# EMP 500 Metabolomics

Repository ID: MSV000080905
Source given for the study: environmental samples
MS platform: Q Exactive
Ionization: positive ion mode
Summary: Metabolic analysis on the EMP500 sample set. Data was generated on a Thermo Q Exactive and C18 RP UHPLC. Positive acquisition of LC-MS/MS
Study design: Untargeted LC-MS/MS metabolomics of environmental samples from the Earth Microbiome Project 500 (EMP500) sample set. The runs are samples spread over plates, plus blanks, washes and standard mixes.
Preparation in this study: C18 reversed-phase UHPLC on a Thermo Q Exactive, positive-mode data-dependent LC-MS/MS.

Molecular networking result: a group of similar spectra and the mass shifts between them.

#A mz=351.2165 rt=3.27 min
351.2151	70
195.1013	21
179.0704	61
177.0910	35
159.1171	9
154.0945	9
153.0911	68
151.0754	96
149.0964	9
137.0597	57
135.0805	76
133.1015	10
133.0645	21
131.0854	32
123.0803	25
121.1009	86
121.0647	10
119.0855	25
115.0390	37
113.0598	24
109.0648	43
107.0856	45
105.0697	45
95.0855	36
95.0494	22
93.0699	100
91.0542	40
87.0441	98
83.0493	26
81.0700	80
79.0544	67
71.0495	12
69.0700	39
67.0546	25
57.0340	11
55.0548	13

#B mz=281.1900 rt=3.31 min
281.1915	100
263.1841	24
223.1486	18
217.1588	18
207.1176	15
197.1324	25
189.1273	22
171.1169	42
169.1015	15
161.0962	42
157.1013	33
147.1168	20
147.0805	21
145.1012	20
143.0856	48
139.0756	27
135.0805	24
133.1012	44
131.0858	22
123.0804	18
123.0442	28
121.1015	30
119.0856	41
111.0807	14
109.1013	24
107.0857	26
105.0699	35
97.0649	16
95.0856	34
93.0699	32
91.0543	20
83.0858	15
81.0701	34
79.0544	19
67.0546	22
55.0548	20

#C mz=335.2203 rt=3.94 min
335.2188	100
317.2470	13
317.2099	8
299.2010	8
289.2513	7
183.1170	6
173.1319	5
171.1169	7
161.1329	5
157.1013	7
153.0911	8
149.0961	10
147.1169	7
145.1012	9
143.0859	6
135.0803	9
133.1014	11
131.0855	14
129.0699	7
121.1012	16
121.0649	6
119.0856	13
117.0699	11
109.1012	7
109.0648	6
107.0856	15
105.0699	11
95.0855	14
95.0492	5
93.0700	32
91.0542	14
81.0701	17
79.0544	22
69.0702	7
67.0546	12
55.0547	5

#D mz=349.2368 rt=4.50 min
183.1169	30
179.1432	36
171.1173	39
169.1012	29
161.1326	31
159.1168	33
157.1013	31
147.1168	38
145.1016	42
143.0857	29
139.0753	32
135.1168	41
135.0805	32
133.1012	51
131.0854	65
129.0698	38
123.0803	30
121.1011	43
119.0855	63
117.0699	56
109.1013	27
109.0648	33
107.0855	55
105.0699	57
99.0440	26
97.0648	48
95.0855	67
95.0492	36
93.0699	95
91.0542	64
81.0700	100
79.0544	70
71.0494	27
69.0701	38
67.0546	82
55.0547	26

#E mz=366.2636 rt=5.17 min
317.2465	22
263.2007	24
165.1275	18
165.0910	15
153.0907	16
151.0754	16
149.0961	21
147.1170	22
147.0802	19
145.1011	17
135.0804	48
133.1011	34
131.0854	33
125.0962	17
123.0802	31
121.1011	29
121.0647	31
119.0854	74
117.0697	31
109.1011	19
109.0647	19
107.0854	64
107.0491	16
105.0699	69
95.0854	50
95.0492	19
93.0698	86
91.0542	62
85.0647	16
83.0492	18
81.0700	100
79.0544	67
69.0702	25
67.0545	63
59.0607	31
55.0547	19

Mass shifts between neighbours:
C to D: +14.0165, +CH2
C to E: +31.0433, +CH5N
B to C: +54.0303, +H6O3
C to A: +15.9962, +O

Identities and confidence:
C: 7-hydroxy-1,4a-dimethyl-9-oxo-7-propan-2-yl-2,3,4,4b,5,6,10,10a-octahydrophenanthrene-1-carboxylic acid, C20H30O4, [M+H]+, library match (level 2). SMILES CC(C)C1(O)C=C2C(=O)CC3C(C)(C(=O)O)CCCC3(C)C2CC1. (Lipids and lipid-like molecules > Prenol lipids)
D: Composition C21H33O4+; not identified further.
E: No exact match. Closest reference: 14-hydroxy-14-(hydroxymethyl)-5,9-dimethyltetracyclo[11.2.1.0,.0,]hexadecane-5-carboxylic acid, CC1(C(=O)O)CCCC2(C)C3CCC4CC3(CCC12)CC4(O)CO ([M+NH4]+ 354.2639), shifted by +12.0000 (+C). 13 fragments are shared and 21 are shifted. So [M+NH4]+ of C21H32O4. The scaffold is a hypothesis.
B: Composition C20H25O+; not identified further.
A: Composition C20H31O5+; not identified further.
